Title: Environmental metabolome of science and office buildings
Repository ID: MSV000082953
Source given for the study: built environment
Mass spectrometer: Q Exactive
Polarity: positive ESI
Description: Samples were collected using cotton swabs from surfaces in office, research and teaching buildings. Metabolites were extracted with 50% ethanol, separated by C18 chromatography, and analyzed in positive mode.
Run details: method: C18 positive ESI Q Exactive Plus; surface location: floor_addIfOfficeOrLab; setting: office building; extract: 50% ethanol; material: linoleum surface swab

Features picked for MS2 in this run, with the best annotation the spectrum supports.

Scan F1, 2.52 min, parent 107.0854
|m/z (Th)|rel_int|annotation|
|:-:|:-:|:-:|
|53.039|3.79|C4H5+ (C4H6 lost)|
|65.039|6.51|C5H5+ (C3H6 lost)|
|67.054|5.46|C5H7+ (C3H4 lost)|
|79.054|87.35|C6H7+ (C2H4 lost)|
|80.049|7.41||
|91.054|77.20|C7H7+ (CH4 lost)|
|92.057|3.38||
|95.049|5.73||
|105.070|35.42||
|107.085|100.00|precursor|
Call: The ion is C8H11+.

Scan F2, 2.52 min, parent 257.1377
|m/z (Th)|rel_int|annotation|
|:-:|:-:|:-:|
|99.044|15.60|C5H7O2+|
|105.070|11.71|C8H9+|
|133.065|73.88|C9H9O+|
|137.060|100.00|C8H9O2+|
|165.091|49.12|C10H13O2+ (C3H8O3 lost)|
|183.102|12.22|C10H15O3+ (C3H6O2 lost)|
|221.117|10.59|C13H17O3+ (2 H2O lost)|
|234.951|15.97||
|239.128|9.88|C13H19O4+ (H2O lost)|
|257.136|15.76|precursor|
Call: The ion is C13H21O5+.

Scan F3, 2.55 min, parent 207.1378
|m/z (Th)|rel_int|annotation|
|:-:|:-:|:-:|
|84.960|45.26||
|95.085|82.23|C7H11+|
|107.085|18.81|C8H11+|
|123.080|58.01|C8H11O+ (C5H8O lost)|
|143.997|31.84||
|149.096|100.00|C10H13O+ (C3H6O lost)|
|161.132|22.71|C12H17+ (CH2O2 lost)|
|184.969|27.69||
|189.127|27.88|C13H17O+ (H2O lost)|
|207.138|79.25|precursor|
Call: The ion is C13H19O2+.

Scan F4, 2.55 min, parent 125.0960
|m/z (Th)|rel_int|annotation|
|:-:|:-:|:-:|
|55.055|13.50|C4H7+ (C4H6O lost)|
|79.054|23.62|C6H7+ (C2H6O lost)|
|81.070|19.68|C6H9+ (C2H4O lost)|
|83.049|61.04|C5H7O+ (C3H6 lost)|
|84.960|22.36||
|97.028|12.63||
|97.065|25.27|C6H9O+ (C2H4 lost)|
|107.085|73.58|C8H11+ (H2O lost)|
|111.044|14.65||
|125.096|100.00|precursor|
Call: The ion is C8H13O+.

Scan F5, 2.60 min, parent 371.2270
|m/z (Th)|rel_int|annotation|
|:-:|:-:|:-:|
|87.044|3.73||
|89.060|100.00|C4H9O2+ (piece *CCOCCO)|
|114.091|7.14||
|133.086|56.25|C6H13O3+ (piece *CCOCCOCCO)|
|177.112|15.62|C8H17O4+ (piece *CCOCCOCCOCCO)|
|227.175|7.51||
|322.249|7.53||
|327.201|3.95||
|340.259|11.49||
|371.227|5.43|precursor|
Call: [M+H]+ of C16H34O9: Octaethylene glycol, OCCOCCOCCOCCOCCOCCOCCOCCO. Likely class: Organooxygen compounds.
Structure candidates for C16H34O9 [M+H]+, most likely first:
  Octaethylene glycol, OCCOCCOCCOCCOCCOCCOCCOCCO (90%)
  other (10%)

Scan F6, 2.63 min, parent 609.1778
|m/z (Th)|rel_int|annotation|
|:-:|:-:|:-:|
|181.049|0.85||
|205.047|31.35|C9H10NaO4+|
|220.034|1.31||
|241.287|0.82||
|266.077|1.56||
|267.083|22.02|C11H16NaO6+|
|365.082|8.39|C15H18NaO9+|
|447.123|2.87||
|517.130|1.50|C23H26NaO12+ (C3H8O3 lost)|
|609.177|100.00|precursor|
Call: Ion C26H34NaO15+, likely [M+Na]+ of C26H34O15; structure open. Likely class: Tannins.
Structure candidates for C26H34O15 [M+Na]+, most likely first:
  COc1cc(C(=O)OCC2OC(OC(CO)C(O)c3cc(OC)c(O)c(OC)c3)C(O)C(O)C2O)cc(OC)c1O (31%)
  COc1cc(C(=O)OCC2OC(Oc3c(OC)cc(C(O)C(O)CO)cc3OC)C(O)C(O)C2O)cc(OC)c1O (in silico) (11%)
  other (58%)

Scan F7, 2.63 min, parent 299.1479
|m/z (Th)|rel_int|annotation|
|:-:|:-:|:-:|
|81.070|13.10|C6H9+|
|87.044|35.18|C4H7O2+|
|95.049|24.12|C6H7O+|
|95.085|13.42|C7H11+|
|99.044|29.05|C5H7O2+|
|109.064|15.97|C7H9O+|
|181.085|14.67|C10H13O3+|
|216.123|18.36||
|281.138|17.59|C15H21O5+ (H2O lost)|
|299.147|100.00|precursor|
Call: Formula only (level 4): C15H22O6, [M+H]+.

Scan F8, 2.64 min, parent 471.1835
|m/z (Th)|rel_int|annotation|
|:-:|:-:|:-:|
|113.021|3.04|C3H6NaO3+|
|185.042|3.92|C6H10NaO5+|
|201.037|2.92|C6H10NaO6+|
|234.086|20.35|C11H15NaO4+•|
|235.092|3.37||
|259.079|6.66|C9H16NaO7+|
|277.105|2.76|C13H18NaO5+|
|440.164|2.33|C19H29NaO10+•|
|441.173|6.18|C19H30NaO10+ (CH2O lost)|
|471.183|100.00|precursor|
Call: Ion C20H32NaO11+, likely [M+Na]+ of C20H32O11; structure open. Likely class: Benzene and substituted derivatives.
Structure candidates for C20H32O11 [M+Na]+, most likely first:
  COc1cc(CCCO)cc(OC)c1OC(CO)COC1OC(CO)C(O)C(O)C1O (in silico) (19%)
  COc1cc(OC(CO)COC2OC(CO)C(O)C(O)C2O)c(OC)cc1CCCO (13%)
  other (68%)
